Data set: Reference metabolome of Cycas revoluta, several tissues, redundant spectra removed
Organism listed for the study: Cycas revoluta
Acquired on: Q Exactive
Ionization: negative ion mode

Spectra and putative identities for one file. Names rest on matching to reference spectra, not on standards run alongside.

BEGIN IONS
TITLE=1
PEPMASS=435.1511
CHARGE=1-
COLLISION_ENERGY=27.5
58.0060 3
59.0139 3
71.0139 3
87.0089 3
101.0244 3
121.0294 2
145.0296 4 C9H5O2-
149.0244 47 C8H5O3-
150.0323 61 C8H6O3-•
161.0245 3
161.0449 4
162.0321 5
164.0478 23 C9H8O3-•
165.0556 100 C9H9O3-
180.0428 5
195.0663 27 C10H11O4-
327.1089 22 C15H19O8-
END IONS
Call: The ion is C18H27O12-. Likely class: Organooxygen compounds.

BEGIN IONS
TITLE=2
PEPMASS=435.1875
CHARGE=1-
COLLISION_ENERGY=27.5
59.0139 10 C2H3O2-
71.0139 7 C3H3O2-
85.0296 2
89.0245 5 C3H5O3-
101.0245 6 C4H5O3-
113.0247 2
137.0969 5 C9H13O-
155.1078 100 C9H15O2-
199.0981 5 C10H15O4-
253.0932 5 C9H17O8-
435.1872 42 precursor
END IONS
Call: The ion is C19H31O11-.

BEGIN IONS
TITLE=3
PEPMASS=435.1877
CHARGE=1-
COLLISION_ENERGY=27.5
59.0139 9 C2H3O2-
71.0141 3
89.0247 3
101.0246 4 C4H5O3-
116.9286 7
137.0973 4
155.1080 100 C9H15O2-
199.0979 7 C10H15O4-
253.0928 3
435.1872 32 precursor
END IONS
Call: The ion is C19H31O11-.

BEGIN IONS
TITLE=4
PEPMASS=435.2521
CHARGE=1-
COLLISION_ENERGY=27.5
78.9590 59 O3P-
96.9695 9 H2O4P-
152.9959 100 C3H6O5P-
171.0065 4 C3H8O6P-
435.2529 9 precursor
END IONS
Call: [M-H]- of LPA 18:1, C21H41O7P; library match, given at the level the spectrum supports. The chain is known only by its carbons and double bonds.

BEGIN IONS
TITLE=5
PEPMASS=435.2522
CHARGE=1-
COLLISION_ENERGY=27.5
78.9590 62 O3P-
96.9696 8 H2O4P-
150.9797 2
152.9959 100 C3H6O5P-
171.0065 3 C3H8O6P-
435.2530 9 precursor
END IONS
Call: Lipid LPA 18:1 (C21H41O7P, [M-H]-), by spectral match. Double-bond position and branching are not determined.

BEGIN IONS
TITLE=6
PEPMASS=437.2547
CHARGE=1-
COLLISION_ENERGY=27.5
51.9095 8
54.0343 8
59.0139 59 C2H3O2-
60.9948 8
61.9884 10
62.9287 10
65.0396 11 C5H5-
85.0369 10
119.0508 9 C8H7O-
125.0973 24 C8H13O-
134.8367 9
163.1125 15 C11H15O-
171.1028 62 C9H15O3-
183.9454 9
187.1496 14 C14H19-
203.1427 14
221.0038 10
231.1389 60 C15H19O2-
373.2379 18 C23H33O4-
383.2268 19
401.2332 100 C24H33O5-
419.2437 15 C24H35O6-
END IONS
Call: Best ion formula, uncertain: C24H37O7-.

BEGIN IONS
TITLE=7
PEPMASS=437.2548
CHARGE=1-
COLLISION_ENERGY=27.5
59.0138 8 C2H3O2-
80.9167 3
109.0661 11 C7H9O-
163.1131 7 C11H15O-
181.1242 2
183.1387 10 C11H19O2-
207.1026 17 C12H15O3-
211.1342 100 C12H19O3-
225.1140 18 C12H17O4-
393.2305 3
401.2353 2
419.2440 11 C24H35O6-
END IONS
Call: Ion C24H37O7-, likely [M-H]- of C24H38O7; structure open.

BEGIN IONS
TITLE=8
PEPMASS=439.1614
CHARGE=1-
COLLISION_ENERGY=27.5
57.0345 29 C3H5O-
59.0139 8 C2H3O2-
61.9883 4
71.0139 3
78.9590 2
99.0452 12 C5H7O2-
101.0245 5 C4H5O3-
125.0245 7 C6H5O3-
132.0582 3
133.0659 100 C9H9O-
161.0457 2
211.1346 7 C12H19O3-
END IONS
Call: Ion C21H27O10-, likely [M-H]- of C21H28O10; structure open. Likely class: Saccharolipids.

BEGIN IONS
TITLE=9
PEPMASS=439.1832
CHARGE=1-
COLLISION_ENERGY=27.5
57.0345 71 C3H5O-
59.0138 100 C2H3O2-
71.0138 40 C3H3O2-
73.0293 15 C3H5O2-
83.0141 2
85.0296 13 C4H5O2-
89.0244 39 C3H5O3-
95.0137 2
99.0090 7 C4H3O3-
99.0451 26 C5H7O2-
101.0243 47 C4H5O3-
113.0245 18 C5H5O3-
119.0350 14 C4H7O4-
125.0245 22 C6H5O3-
133.0868 7 C6H13O3-
143.0349 4 C6H7O4-
161.0451 7 C6H9O5-
277.1297 14 C12H21O7-
295.1401 92 C12H23O8-
307.1396 2
337.1505 22 C14H25O9-
439.1818 22 precursor
END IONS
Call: The ion is C18H31O12-.

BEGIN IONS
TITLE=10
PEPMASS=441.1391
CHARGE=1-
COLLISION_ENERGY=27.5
59.0139 96 C2H3O2-
71.0140 17 C3H3O2-
73.0294 5 C3H5O2-
80.9168 8
83.0140 6 C4H3O2-
89.0247 7 C3H5O3-
93.0348 16 C6H5O-
96.9603 27
101.0247 9 C4H5O3-
130.0424 6
133.0661 4
145.0662 4 C10H9O-
164.0474 4
179.0719 5 C10H11O3-
182.0587 18 C9H10O4-•
189.0559 100 C11H9O3-
197.0822 17 C10H13O4-
219.0662 86 C12H11O4-
260.9915 5
309.2536 4
359.1343 9 C16H23O9-
381.1159 22
END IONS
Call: The ion is C20H25O11-.

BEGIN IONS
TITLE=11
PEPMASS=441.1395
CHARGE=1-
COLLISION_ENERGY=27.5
59.0138 100 C2H3O2-
71.0138 37 C3H3O2-
73.0296 15 C3H5O2-
80.9171 18
83.0139 9 C4H3O2-
85.0296 14 C4H5O2-
89.0244 7 C3H5O3-
93.0348 23 C6H5O-
96.9602 42
101.0246 20 C4H5O3-
113.0246 7 C5H5O3-
116.9286 8
121.0295 5 C7H5O2-
122.0374 17 C7H6O2-•
145.0660 9 C10H9O-
182.0588 41 C9H10O4-•
189.0558 92 C11H9O3-
197.0820 63 C10H13O4-
219.0664 100 C12H11O4-
359.1350 43 C16H23O9-
381.1166 52
425.1090 6 C19H21O11-
END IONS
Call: The ion is C20H25O11-.

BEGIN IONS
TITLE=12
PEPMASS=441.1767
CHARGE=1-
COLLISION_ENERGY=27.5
58.0060 3
59.0138 100 C2H3O2-
71.0138 48 C3H3O2-
72.9931 3
83.0140 4
85.0296 12 C4H5O2-
89.0244 45 C3H5O3-
95.0138 4 C5H3O2-
101.0244 28 C4H5O3-
109.0295 8 C6H5O2-
113.0245 16 C5H5O3-
119.0348 16 C4H7O4-
133.0660 15 C9H9O-
139.0766 15 C8H11O2-
149.0609 3
161.0444 4
205.1233 4 C13H17O2-
217.1245 5 C14H17O2-
330.1329 19 C15H22O8-•
331.1398 11 C15H23O8-
397.1886 3
441.1770 62 precursor
END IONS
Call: Ion C21H29O10-, likely [M-H]- of C21H30O10; structure open. Likely class: Prenol lipids.
Ranked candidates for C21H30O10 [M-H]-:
0.47 CC(C=CC1(O)C(C)=CC(=O)CC1(C)COC1OC(CO)C(O)C(O)C1O)=CC(=O)O
0.11 CC(C=CC1(O)C(COC2OC(CO)C(O)C(O)C2O)=CC(=O)CC1(C)C)=CC(=O)O
0.42 not listed

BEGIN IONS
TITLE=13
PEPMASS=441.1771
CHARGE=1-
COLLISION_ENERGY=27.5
57.0346 11 C3H5O-
59.0138 56 C2H3O2-
61.9883 26
71.0138 32 C3H3O2-
85.0295 8 C4H5O2-
89.0244 26 C3H5O3-
101.0244 14 C4H5O3-
113.0246 11 C5H5O3-
119.0348 12 C4H7O4-
147.1178 7 C11H15-
151.0766 27 C9H11O2-
151.1129 6 C10H15O-
167.0715 5 C9H11O3-
184.0895 13 C13H12O-•
187.1130 6 C13H15O-
189.1283 15 C13H17O-
199.1128 8 C14H15O-
201.0923 10 C13H13O2-
202.0995 7 C13H14O2-•
217.1235 50 C14H17O2-
235.1347 11 C14H19O3-
441.1772 100 precursor
END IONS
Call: The ion is C21H29O10-.

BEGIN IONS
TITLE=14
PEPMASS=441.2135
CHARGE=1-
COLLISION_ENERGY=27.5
59.0138 59 C2H3O2-
61.9884 9
82.9543 10
121.0291 11 C7H5O2-
135.0452 13 C8H7O2-
193.1230 16 C12H17O2-
211.1346 16 C12H19O3-
257.1911 16 C18H25O-
275.2000 13
291.1963 11 C18H27O3-
301.1823 12 C19H25O3-
305.1771 14 C18H25O4-
307.1908 14 C18H27O4-
319.1911 100 C19H27O4-
335.1873 15 C19H27O5-
345.1718 62 C20H25O5-
359.0133 9
363.1811 31 C20H27O6-
375.1815 42 C21H27O6-
387.1820 17 C22H27O6-
405.1916 49 C22H29O7-
423.2014 30 C22H31O8-
END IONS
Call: Best ion formula, uncertain: C22H33O9-.

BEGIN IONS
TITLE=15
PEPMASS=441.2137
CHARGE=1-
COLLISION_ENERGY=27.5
59.0139 100 C2H3O2-
75.0087 22 C2H3O3-
82.9541 15
99.0088 11 C4H3O3-
135.0298 13 C4H7O5-
137.0972 9 C9H13O-
174.0171 28 C6H6O6-•
251.2014 13 C16H27O2-
257.1910 16 C18H25O-
275.2025 10 C18H27O2-
279.1973 10 C17H27O3-
289.1813 20 C18H25O3-
305.1769 17 C18H25O4-
307.1919 22 C18H27O4-
319.1924 38 C19H27O4-
323.1880 21 C18H27O5-
345.1711 32 C20H25O5-
363.1813 14 C20H27O6-
375.1820 17 C21H27O6-
387.1821 11 C22H27O6-
405.1908 17 C22H29O7-
423.2037 24 C22H31O8-
END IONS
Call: Best ion formula, uncertain: C22H33O9-.

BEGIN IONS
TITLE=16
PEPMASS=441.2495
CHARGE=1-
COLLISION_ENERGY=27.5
59.0138 100 C2H3O2-
289.1808 2
307.1911 3
END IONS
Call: The ion is C23H37O8-.

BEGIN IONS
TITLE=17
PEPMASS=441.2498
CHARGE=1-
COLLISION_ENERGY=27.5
59.0138 100 C2H3O2-
307.1914 2
END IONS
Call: The ion is C23H37O8-.

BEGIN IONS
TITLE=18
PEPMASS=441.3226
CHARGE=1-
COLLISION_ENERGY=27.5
57.0346 4
59.0139 41 C2H3O2-
97.0660 18 C6H9O-
99.8607 2
123.0813 13 C8H11O-
125.0972 100 C8H13O-
187.0977 21 C9H15O4-
271.2285 34 C16H31O3-
441.3227 89 precursor
END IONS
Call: The ion is C25H45O6-. Likely class: Fatty Acyls.

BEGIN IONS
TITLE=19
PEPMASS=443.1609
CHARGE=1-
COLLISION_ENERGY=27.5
58.0299 20 C2H4NO-
59.0138 24 C2H3O2-
71.0139 14 C3H3O2-
74.0246 32 C2H4NO2-
86.0248 16 C3H4NO2-
89.0246 11 C3H5O3-
99.0563 36 C4H7N2O-
102.0557 9 C4H8NO2-
109.0407 6 C5H5N2O-
125.0298 21 C6H7NS-•
128.0354 84 C5H6NO3-
135.0564 13 C7H7N2O-
140.0538 13 C7H10NS-
143.0462 100 C5H7N2O3-
146.0461 11 C5H8NO4-
153.0674 9 C7H9N2O2-
170.0646 11 C8H12NOS-
179.0459 26 C8H7N2O3-
210.0882 17 C9H12N3O3-
254.0783 33 C10H12N3O5-
272.0887 59 C10H14N3O6-
443.1597 62 precursor
END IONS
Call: Ion C18H27N4O7S-, likely [M-H]- of C18H28N4O7S; structure open. Likely class: Carboxylic acids and derivatives.

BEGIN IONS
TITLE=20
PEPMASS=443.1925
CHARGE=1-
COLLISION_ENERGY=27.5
57.0345 26 C3H5O-
59.0139 38 C2H3O2-
71.0138 18 C3H3O2-
85.0296 6 C4H5O2-
89.0244 13 C3H5O3-
99.0453 13 C5H7O2-
101.0244 13 C4H5O3-
106.0428 5
111.0451 6 C6H7O2-
113.0248 5 C5H5O3-
119.0350 3
125.0243 6 C6H5O3-
137.0609 100 C8H9O2-
201.1288 2
443.1937 54 precursor
END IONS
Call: Ion C21H31O10-, likely [M-H]- of C21H32O10; structure open. Likely class: Prenol lipids.
Ranked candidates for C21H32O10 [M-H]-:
0.20 dihydrophaseic acid 4-O-glucoside, CC(C=CC1(O)C2(C)COC1(C)CC(OC1OC(CO)C(O)C(O)C1O)C2)=CC(=O)O
0.80 not listed

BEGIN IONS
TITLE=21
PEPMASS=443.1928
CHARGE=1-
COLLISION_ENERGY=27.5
58.0060 3
59.0138 100 C2H3O2-
71.0138 42 C3H3O2-
85.0296 7 C4H5O2-
89.0244 54 C3H5O3-
95.0138 3
101.0244 16 C4H5O3-
113.0245 16 C5H5O3-
119.0349 17 C4H7O4-
143.0347 4
161.0454 3
179.0560 16 C6H11O6-
END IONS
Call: Ion C21H31O10-, likely [M-H]- of C21H32O10; structure open.
Ranked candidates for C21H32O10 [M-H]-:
0.16 dihydrophaseic acid 4-O-glucoside, CC(C=CC1(O)C2(C)COC1(C)CC(OC1OC(CO)C(O)C(O)C1O)C2)=CC(=O)O
0.84 not listed

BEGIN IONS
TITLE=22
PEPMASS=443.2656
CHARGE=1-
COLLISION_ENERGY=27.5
59.0138 100 C2H3O2-
291.1973 3
309.2086 4 C18H29O4-
END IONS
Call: The ion is C23H39O8-.

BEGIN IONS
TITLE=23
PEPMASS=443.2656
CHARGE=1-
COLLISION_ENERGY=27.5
59.0138 100 C2H3O2-
197.1183 4 C11H17O3-
291.1965 4
309.2074 7 C18H29O4-
END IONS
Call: The ion is C23H39O8-.

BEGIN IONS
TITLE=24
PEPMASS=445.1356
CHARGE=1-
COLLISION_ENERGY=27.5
59.0138 36 C2H3O2-
61.9884 16
67.9416 4
71.0138 62 C3H3O2-
73.0294 21 C3H5O2-
83.0139 5 C4H3O2-
84.9512 44
85.0295 27 C4H5O2-
89.0246 6 C3H5O3-
96.9600 9
97.0302 3
99.0090 19 C4H3O3-
101.0244 32 C4H5O3-
107.0503 100 C7H7O-
113.0245 30 C5H5O3-
151.0397 8 C8H7O3-
161.0458 32 C6H9O5-
285.6986 4
401.1461 41 C18H25O10-
445.1345 43 precursor
END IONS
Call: The ion is C19H25O12-.

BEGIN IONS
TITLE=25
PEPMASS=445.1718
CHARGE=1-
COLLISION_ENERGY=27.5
59.0139 100 C2H3O2-
71.0138 43 C3H3O2-
72.9931 4
73.0294 37 C3H5O2-
85.0295 12 C4H5O2-
87.0086 17 C3H3O3-
87.0452 4 C4H7O2-
89.0244 33 C3H5O3-
96.9601 9
101.0245 34 C4H5O3-
103.0401 10 C4H7O3-
113.0246 8 C5H5O3-
115.0400 7 C5H7O3-
119.0354 12 C4H7O4-
119.0501 37 C8H7O-
131.0352 12 C5H7O4-
137.0606 3
143.0351 14 C6H7O4-
163.0612 18 C6H11O5-
205.0711 19 C8H13O6-
299.1133 7 C14H19O7-
445.1733 74 precursor
END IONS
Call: Ion C20H29O11-, likely [M-H]- of C20H30O11; structure open.
Ranked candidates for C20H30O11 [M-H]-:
0.44 CC1OC(OCC2OC(OCCc3ccc(O)cc3)C(O)C(O)C2O)C(O)C(O)C1O
0.04 crosatoside B, CC1OC(OC2C(OCCc3ccc(O)cc3)OC(CO)C(O)C2O)C(O)C(O)C1O
0.52 not listed
